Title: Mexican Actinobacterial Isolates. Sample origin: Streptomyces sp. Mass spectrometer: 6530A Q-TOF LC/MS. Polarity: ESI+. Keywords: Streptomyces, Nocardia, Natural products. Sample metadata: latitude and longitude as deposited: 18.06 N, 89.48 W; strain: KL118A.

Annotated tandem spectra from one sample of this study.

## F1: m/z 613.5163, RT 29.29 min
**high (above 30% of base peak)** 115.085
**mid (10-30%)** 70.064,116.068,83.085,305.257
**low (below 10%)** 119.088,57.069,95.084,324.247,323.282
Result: Composition C35H69N2O6+; not identified further. Likely class: Carboxylic acids and derivatives.
Fragment ions: 57.069 = C4H9+ | 70.064 = C4H8N+ | 83.085 = C6H11+ | 95.084 = C7H11+ | 115.085 = C5H11N2O+ | 305.257 = C19H33N2O+ | 324.247 = C19H34NO3+

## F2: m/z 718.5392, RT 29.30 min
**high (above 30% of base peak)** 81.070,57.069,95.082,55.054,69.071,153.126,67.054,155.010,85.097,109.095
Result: Composition C39H77NO8P+; not identified further.
Fragment ions: 55.054 = C4H7+ | 57.069 = C4H9+ | 67.054 = C5H7+ | 69.071 = C5H9+ | 81.070 = C6H9+ | 153.126 = C10H17O+

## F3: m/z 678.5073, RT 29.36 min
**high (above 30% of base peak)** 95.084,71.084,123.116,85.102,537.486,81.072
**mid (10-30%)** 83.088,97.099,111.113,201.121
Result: [M+H]+ of PE 31:0, C36H72NO8P (rule-based lipid annotation).
Fragment ions: 71.084 = C5H11+ | 85.102 = C6H13+ | 95.084 = C7H11+ | 97.099 = C7H13+ | 123.116 = C9H15+ | 537.486 = C34H65O4+ (loss of C2H8NO4P)

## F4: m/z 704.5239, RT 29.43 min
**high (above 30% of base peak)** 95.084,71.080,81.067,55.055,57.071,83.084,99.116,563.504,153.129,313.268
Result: Fragments are those of a phosphatidylethanolamine. Mass fits PE 33:1, C38H74NO8P, as [M+H]+.
Fragment ions: 55.055 = C4H7+ | 57.071 = C4H9+ | 83.084 = C6H11+ | 95.084 = C7H11+ | 99.116 = C7H15+ | 313.268 = C19H37O3+ | 563.504 = C36H67O4+ (loss of C2H8NO4P)

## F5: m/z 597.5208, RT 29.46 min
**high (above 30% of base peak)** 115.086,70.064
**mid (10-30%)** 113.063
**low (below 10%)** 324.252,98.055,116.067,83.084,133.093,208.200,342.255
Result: Ion C35H69N2O5+, likely [M+H]+ of C35H68N2O5; structure open. Likely class: Carboxylic acids and derivatives.
Fragment ions: 70.064 = C4H8N+ | 83.084 = C6H11+ | 115.086 = C5H11N2O+ | 324.252 = C19H34NO3+
Ranked candidates for C35H68N2O5 [M+H]+: CCCCCCCCCCCCCCCC(=O)OC(CCCCCCCCCCC)CC(=O)NC(CCCN)C(=O)O (in silico) (17%) | CCCCCCCCCCCCCCCC(=O)OC(CCCCCC)CCCCCCC(=O)NC(CCCN)C(=O)O (13%) | not listed (70%)

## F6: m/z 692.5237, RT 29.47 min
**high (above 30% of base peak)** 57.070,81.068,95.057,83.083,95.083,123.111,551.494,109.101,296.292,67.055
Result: Lipid: PE 32:0 (C37H74NO8P, [M+H]+).
Fragment ions: 57.070 = C4H9+ | 67.055 = C5H7+ | 81.068 = C6H9+ | 95.083 = C7H11+ | 109.101 = C8H13+ | 296.292 = C19H38NO+

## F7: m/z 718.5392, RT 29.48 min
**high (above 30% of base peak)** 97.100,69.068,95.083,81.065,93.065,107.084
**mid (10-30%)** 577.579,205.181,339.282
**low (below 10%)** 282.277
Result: Composition C39H77NO8P+; not identified further. Likely class: Glycerophospholipids.
Fragment ions: 69.068 = C5H9+ | 95.083 = C7H11+ | 97.100 = C7H13+ | 107.084 = C8H11+ | 282.277 = C18H36NO+

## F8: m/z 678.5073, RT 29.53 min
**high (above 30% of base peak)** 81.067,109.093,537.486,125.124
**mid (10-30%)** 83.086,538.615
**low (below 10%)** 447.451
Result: [M+H]+ of PE 31:0, C36H72NO8P (rule-based lipid annotation).
Fragment ions: 83.086 = C6H11+ | 447.451 = C31H59O+ | 537.486 = C34H65O4+ (loss of C2H8NO4P)

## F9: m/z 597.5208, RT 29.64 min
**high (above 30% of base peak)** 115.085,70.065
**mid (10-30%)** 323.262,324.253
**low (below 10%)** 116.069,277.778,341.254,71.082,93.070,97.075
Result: Ion C35H69N2O5+, likely [M+H]+ of C35H68N2O5; structure open. Likely class: Carboxylic acids and derivatives.
Fragment ions: 70.065 = C4H8N+ | 115.085 = C5H11N2O+ | 116.069 = C5H10NO2+
Ranked candidates for C35H68N2O5 [M+H]+: CCCCCCCCCCCCCCCC(=O)OC(CCCCCCCCCCC)CC(=O)NC(CCCN)C(=O)O (in silico) (17%) | CCCCCCCCCCCCCCCC(=O)OC(CCCCCC)CCCCCCC(=O)NC(CCCN)C(=O)O (13%) | not listed (70%)

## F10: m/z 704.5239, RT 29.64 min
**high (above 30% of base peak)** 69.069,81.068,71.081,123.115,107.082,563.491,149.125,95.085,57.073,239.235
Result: Composition C38H75NO8P+; not identified further. Likely class: Glycerophospholipids.
Fragment ions: 69.069 = C5H9+ | 81.068 = C6H9+ | 95.085 = C7H11+ | 123.115 = C9H15+ | 239.235 = C16H31O+

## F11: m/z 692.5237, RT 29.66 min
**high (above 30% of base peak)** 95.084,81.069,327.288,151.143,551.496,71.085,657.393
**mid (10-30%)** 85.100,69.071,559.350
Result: Fragments are those of a phosphatidylethanolamine. Mass fits PE 32:0, C37H74NO8P, as [M+H]+. Sum composition; the individual chains are not resolved.
Fragment ions: 69.071 = C5H9+ | 71.085 = C5H11+ | 81.069 = C6H9+ | 85.100 = C6H13+ | 95.084 = C7H11+ | 327.288 = C20H39O3+ | 551.496 = C35H67O4+ (loss of C2H8NO4P)

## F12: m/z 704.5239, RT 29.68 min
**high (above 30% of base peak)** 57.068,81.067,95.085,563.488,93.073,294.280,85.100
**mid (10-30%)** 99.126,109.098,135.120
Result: Ion C38H75NO8P+, likely [M+H]+ of C38H74NO8P; structure open. Likely class: Glycerophospholipids.
Fragment ions: 57.068 = C4H9+ | 85.100 = C6H13+ | 95.085 = C7H11+ | 294.280 = C19H36NO+

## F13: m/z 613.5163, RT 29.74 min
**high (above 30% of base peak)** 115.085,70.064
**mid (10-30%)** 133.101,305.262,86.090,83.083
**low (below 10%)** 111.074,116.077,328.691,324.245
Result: Composition C35H69N2O6+; not identified further. Likely class: Carboxylic acids and derivatives.
Fragment ions: 70.064 = C4H8N+ | 83.083 = C6H11+ | 115.085 = C5H11N2O+ | 133.101 = C10H13+

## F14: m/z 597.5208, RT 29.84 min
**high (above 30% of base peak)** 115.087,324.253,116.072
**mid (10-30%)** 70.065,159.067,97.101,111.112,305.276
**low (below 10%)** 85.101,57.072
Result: Ion C35H69N2O5+, likely [M+H]+ of C35H68N2O5; structure open. Likely class: Carboxylic acids and derivatives.
Fragment ions: 70.065 = C4H8N+ | 85.101 = C6H13+ | 97.101 = C7H13+ | 115.087 = C5H11N2O+ | 305.276 = C16H37N2O3+ | 324.253 = C19H34NO3+
Ranked candidates for C35H68N2O5 [M+H]+: CCCCCCCCCCCCCCCC(=O)OC(CCCCCCCCCCC)CC(=O)NC(CCCN)C(=O)O (in silico) (17%) | CCCCCCCCCCCCCCCC(=O)OC(CCCCCC)CCCCCCC(=O)NC(CCCN)C(=O)O (13%) | not listed (70%)

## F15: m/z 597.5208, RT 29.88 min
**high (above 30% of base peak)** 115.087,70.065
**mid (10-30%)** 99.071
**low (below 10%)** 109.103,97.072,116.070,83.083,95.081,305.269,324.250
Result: Ion C35H69N2O5+, likely [M+H]+ of C35H68N2O5; structure open. Likely class: Carboxylic acids and derivatives.
Fragment ions: 70.065 = C4H8N+ | 115.087 = C5H11N2O+ | 116.070 = C5H10NO2+ | 305.269 = C17H37O4+ | 324.250 = C19H34NO3+
Ranked candidates for C35H68N2O5 [M+H]+: CCCCCCCCCCCCCCCC(=O)OC(CCCCCCCCCCC)CC(=O)NC(CCCN)C(=O)O (in silico) (17%) | CCCCCCCCCCCCCCCC(=O)OC(CCCCCC)CCCCCCC(=O)NC(CCCN)C(=O)O (13%) | not listed (70%)

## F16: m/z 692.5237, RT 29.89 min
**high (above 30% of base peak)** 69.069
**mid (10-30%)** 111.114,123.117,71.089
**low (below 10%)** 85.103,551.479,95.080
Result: Composition C37H75NO8P+; not identified further. Likely class: Glycerophospholipids.
Fragment ions: 69.069 = C5H9+ | 123.117 = C9H15+ | 551.479 = C31H68O5P+ (loss of C6H7NO3)

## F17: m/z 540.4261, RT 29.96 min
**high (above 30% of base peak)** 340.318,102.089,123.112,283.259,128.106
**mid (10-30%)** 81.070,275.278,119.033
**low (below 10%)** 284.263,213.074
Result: Ion C31H58NO6+, likely [M+H]+ of C31H57NO6; structure open. Likely class: Fatty Acyls.
Fragment ions: 81.070 = C6H9+ | 102.089 = C5H12NO+ | 119.033 = C4H7O4+ | 128.106 = C7H14NO+ | 213.074 = C10H13O5+ | 283.259 = C18H35O2+ | 340.318 = C21H42NO2+
Ranked candidates for C31H57NO6 [M+H]+: CCCCCCCCCCCCCCCC(=O)OCCN1C(C)(C)CC(OC(=O)CCC(=O)O)CC1(C)C (in silico) (23%) | not listed (77%)

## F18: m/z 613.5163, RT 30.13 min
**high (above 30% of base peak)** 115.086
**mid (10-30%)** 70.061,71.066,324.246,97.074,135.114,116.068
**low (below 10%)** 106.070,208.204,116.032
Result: Composition C35H69N2O6+; not identified further.
Fragment ions: 97.074 = C5H9N2+ | 115.086 = C5H11N2O+ | 116.068 = C5H10NO2+ | 135.114 = C10H15+ | 208.204 = C14H26N+

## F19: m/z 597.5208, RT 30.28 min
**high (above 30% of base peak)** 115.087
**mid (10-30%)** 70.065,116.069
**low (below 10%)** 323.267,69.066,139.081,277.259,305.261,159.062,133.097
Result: Ion C35H69N2O5+, likely [M+H]+ of C35H68N2O5; structure open. Likely class: Carboxylic acids and derivatives.
Fragment ions: 70.065 = C4H8N+ | 115.087 = C5H11N2O+ | 116.069 = C5H10NO2+ | 133.097 = C5H13N2O2+ | 277.259 = C18H33N2+ | 323.267 = C19H35N2O2+
Ranked candidates for C35H68N2O5 [M+H]+: CCCCCCCCCCCCCCCC(=O)OC(CCCCCCCCCCC)CC(=O)NC(CCCN)C(=O)O (in silico) (17%) | CCCCCCCCCCCCCCCC(=O)OC(CCCCCC)CCCCCCC(=O)NC(CCCN)C(=O)O (13%) | not listed (70%)

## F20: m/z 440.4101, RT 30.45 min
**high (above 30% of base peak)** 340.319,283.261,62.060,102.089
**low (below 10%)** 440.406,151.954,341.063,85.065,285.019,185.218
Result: Ion C27H54NO3+, likely [M+H]+ of C27H53NO3; structure open. Likely class: Fatty Acyls.
Fragment ions: 62.060 = C2H8NO+ | 102.089 = C5H12NO+ | 283.261 = C18H35O2+ (loss of C9H19NO) | 340.319 = C21H42NO2+ (loss of C6H12O) | 440.406 = C27H54NO3+ precursor
Ranked candidates for C27H53NO3 [M+H]+: CCCCCCCCCCCCCCCC(=O)OCCN1C(C)(C)CC(O)CC1(C)C (in silico) (20%) | not listed (80%)
